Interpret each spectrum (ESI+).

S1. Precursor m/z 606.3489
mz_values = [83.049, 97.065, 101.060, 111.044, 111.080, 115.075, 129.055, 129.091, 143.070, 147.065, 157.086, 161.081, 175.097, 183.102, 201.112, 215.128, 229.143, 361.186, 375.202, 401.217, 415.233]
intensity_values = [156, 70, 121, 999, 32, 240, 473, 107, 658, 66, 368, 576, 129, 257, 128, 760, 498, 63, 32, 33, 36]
assignment = ["C5H7O+", "C6H9O+", "C5H9O2+", "C6H7O2+", "", "C6H11O2+", "", "C7H13O2+", "C7H11O3+", "", "C8H13O3+", "C7H13O4+", "C8H15O4+", "C10H15O3+", "C10H17O4+", "C11H19O4+", "C12H21O4+", "C17H29O8+", "", "", ""]
Likely formula C29H48O12 ([M+NH4]+, ion C29H52NO12+). Class: Carboxylic acids and derivatives. (p = 0.99). tR 621 s.

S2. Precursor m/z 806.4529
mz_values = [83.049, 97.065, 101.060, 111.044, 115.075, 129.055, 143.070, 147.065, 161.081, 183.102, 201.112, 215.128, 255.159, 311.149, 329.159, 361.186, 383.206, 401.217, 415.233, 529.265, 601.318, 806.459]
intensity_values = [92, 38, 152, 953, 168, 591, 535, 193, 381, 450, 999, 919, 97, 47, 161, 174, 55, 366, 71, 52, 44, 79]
assignment = ["C5H7O+", "", "C5H9O2+", "C6H7O2+", "C6H11O2+", "", "C7H11O3+", "", "C7H13O4+", "C10H15O3+", "C10H17O4+", "C11H19O4+", "C14H23O4+", "C16H23O6+", "C16H25O7+", "C17H29O8+", "C20H31O7+", "C20H33O8+", "C21H35O8+", "C26H41O11+", "", "precursor"]
Likely formula C39H64O16 ([M+NH4]+, ion C39H68NO16+). (p = 0.93). tR 610 s.

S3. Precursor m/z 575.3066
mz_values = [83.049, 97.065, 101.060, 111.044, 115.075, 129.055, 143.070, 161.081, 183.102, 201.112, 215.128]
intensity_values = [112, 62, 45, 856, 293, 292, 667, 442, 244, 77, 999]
assignment = ["C5H7O+", "C6H9O+", "C5H9O2+", "C6H7O2+", "C6H11O2+", "", "C7H11O3+", "C7H13O4+", "C10H15O3+", "C10H17O4+", "C11H19O4+"]
Ion formula C28H47O12+; adduct and structure open. (p = 0.97). tR 614 s.

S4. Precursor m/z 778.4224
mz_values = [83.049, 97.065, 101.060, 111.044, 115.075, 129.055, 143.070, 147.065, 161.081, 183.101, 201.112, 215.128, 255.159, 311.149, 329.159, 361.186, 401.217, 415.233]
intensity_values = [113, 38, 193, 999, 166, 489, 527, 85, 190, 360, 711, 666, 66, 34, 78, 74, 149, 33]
assignment = ["C5H7O+", "", "C5H9O2+", "C6H7O2+", "C6H11O2+", "", "C7H11O3+", "", "C7H13O4+", "C10H15O3+", "C10H17O4+", "C11H19O4+", "C14H23O4+", "", "C16H25O7+", "C17H29O8+", "C20H33O8+", ""]
Likely formula C37H60O16 ([M+NH4]+, ion C37H64NO16+). (p = 0.90). tR 609 s.

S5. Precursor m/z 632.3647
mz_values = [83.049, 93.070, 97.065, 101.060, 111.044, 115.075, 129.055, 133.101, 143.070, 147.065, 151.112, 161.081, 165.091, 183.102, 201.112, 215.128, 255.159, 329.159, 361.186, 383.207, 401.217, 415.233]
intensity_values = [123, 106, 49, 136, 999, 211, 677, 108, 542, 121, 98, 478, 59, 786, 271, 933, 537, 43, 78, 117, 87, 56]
assignment = ["C5H7O+", "C7H9+", "C6H9O+", "C5H9O2+", "C6H7O2+", "C6H11O2+", "", "C10H13+", "C7H11O3+", "", "C10H15O+", "C7H13O4+", "C10H13O2+", "C10H15O3+", "C10H17O4+", "C11H19O4+", "C14H23O4+", "C16H25O7+", "C17H29O8+", "C20H31O7+", "C20H33O8+", "C21H35O8+"]
Likely formula C31H50O12 ([M+NH4]+, ion C31H54NO12+). (p = 0.97). tR 632 s.

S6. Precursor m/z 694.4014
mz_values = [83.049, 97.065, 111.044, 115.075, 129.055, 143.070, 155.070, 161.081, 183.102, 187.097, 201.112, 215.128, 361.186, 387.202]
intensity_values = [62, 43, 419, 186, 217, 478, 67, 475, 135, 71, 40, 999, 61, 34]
assignment = ["C5H7O+", "C6H9O+", "C6H7O2+", "C6H11O2+", "", "C7H11O3+", "C8H11O3+", "C7H13O4+", "C10H15O3+", "C9H15O4+", "", "C11H19O4+", "C17H29O8+", ""]
Likely formula C33H56O14 ([M+NH4]+, ion C33H60NO14+). Class: Carboxylic acids and derivatives. (p = 0.97). tR 627 s.

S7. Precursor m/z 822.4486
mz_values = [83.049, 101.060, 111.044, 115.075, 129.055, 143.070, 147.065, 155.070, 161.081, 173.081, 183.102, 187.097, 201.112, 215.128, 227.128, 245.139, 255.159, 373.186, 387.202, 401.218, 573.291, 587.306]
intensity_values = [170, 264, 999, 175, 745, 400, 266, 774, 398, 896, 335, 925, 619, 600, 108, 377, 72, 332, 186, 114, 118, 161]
assignment = ["C5H7O+", "C5H9O2+", "C6H7O2+", "C6H11O2+", "", "C7H11O3+", "", "C8H11O3+", "C7H13O4+", "C8H13O4+", "C10H15O3+", "C9H15O4+", "C10H17O4+", "C11H19O4+", "C12H19O4+", "C12H21O5+", "C14H23O4+", "C18H29O8+", "C19H31O8+", "C20H33O8+", "C28H45O12+", "C29H47O12+"]
Likely formula C39H64O17 ([M+NH4]+, ion C39H68NO17+). (p = 0.95). tR 608 s.

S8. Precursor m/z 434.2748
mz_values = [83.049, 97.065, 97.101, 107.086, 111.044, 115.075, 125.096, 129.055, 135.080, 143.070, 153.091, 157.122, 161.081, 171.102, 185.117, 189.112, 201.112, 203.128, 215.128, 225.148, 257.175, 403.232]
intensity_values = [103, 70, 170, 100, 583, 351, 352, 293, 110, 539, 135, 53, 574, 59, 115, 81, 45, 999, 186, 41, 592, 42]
assignment = ["C5H7O+", "C6H9O+", "C7H13+", "C8H11+", "C6H7O2+", "C6H11O2+", "C8H13O+", "", "C9H11O+", "C7H11O3+", "C9H13O2+", "C9H17O2+", "C7H13O4+", "C9H15O3+", "C10H17O3+", "C9H17O4+", "C10H17O4+", "C10H19O4+", "C11H19O4+", "C13H21O3+", "C14H25O4+", "C20H35O8+"]
Likely formula C21H36O8 ([M+NH4]+, ion C21H40NO8+). (p = 1.00). tR 619 s.

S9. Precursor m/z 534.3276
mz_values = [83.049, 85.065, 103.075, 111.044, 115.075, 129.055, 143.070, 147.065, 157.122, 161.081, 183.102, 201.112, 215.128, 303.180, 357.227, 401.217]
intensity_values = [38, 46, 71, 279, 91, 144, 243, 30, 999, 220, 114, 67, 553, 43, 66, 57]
assignment = ["", "C5H9O+", "C5H11O2+", "C6H7O2+", "C6H11O2+", "", "C7H11O3+", "", "C9H17O2+", "C7H13O4+", "C10H15O3+", "C10H17O4+", "C11H19O4+", "C15H27O6+", "C19H33O6+", "C20H33O8+"]
Likely formula C26H44O10 ([M+NH4]+, ion C26H48NO10+). (p = 0.99). tR 633 s.

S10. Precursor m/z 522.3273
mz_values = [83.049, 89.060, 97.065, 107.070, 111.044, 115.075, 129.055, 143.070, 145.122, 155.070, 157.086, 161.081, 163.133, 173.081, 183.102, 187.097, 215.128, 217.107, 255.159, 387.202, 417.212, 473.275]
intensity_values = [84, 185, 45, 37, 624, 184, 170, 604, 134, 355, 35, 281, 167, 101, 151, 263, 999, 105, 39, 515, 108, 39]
assignment = ["C5H7O+", "C4H9O2+", "C6H9O+", "", "C6H7O2+", "C6H11O2+", "", "C7H11O3+", "C8H17O2+", "C8H11O3+", "", "C7H13O4+", "C8H19O3+", "C8H13O4+", "C10H15O3+", "C9H15O4+", "C11H19O4+", "C10H17O5+", "", "", "", ""]
Likely formula C25H44O10 ([M+NH4]+, ion C25H48NO10+). Class: Carboxylic acids and derivatives. (p = 1.00). tR 619 s.

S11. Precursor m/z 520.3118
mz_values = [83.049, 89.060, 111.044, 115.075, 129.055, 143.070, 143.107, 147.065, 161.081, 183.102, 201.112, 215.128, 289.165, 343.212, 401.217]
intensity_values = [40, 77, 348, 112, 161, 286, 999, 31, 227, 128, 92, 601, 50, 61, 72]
assignment = ["", "C4H9O2+", "C6H7O2+", "C6H11O2+", "", "C7H11O3+", "C8H15O2+", "", "C7H13O4+", "C10H15O3+", "C10H17O4+", "C11H19O4+", "C14H25O6+", "C18H31O6+", "C20H33O8+"]
Likely formula C25H42O10 ([M+NH4]+, ion C25H46NO10+). (p = 0.99). tR 623 s.

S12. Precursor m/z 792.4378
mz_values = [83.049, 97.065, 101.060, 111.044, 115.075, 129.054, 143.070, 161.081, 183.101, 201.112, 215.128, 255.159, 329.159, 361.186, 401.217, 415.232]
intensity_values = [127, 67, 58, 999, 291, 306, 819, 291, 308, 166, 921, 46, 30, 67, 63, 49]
assignment = ["C5H7O+", "C6H9O+", "C5H9O2+", "C6H7O2+", "C6H11O2+", "", "C7H11O3+", "C7H13O4+", "C10H15O3+", "C10H17O4+", "C11H19O4+", "C14H23O4+", "", "C17H29O8+", "C20H33O8+", "C21H35O8+"]
Likely formula C38H62O16 ([M+NH4]+, ion C38H66NO16+). Class: Carboxylic acids and derivatives. (p = 0.97). tR 630 s.

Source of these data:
Source given for the study: environmental samples
Acquired on: Q Exactive
Study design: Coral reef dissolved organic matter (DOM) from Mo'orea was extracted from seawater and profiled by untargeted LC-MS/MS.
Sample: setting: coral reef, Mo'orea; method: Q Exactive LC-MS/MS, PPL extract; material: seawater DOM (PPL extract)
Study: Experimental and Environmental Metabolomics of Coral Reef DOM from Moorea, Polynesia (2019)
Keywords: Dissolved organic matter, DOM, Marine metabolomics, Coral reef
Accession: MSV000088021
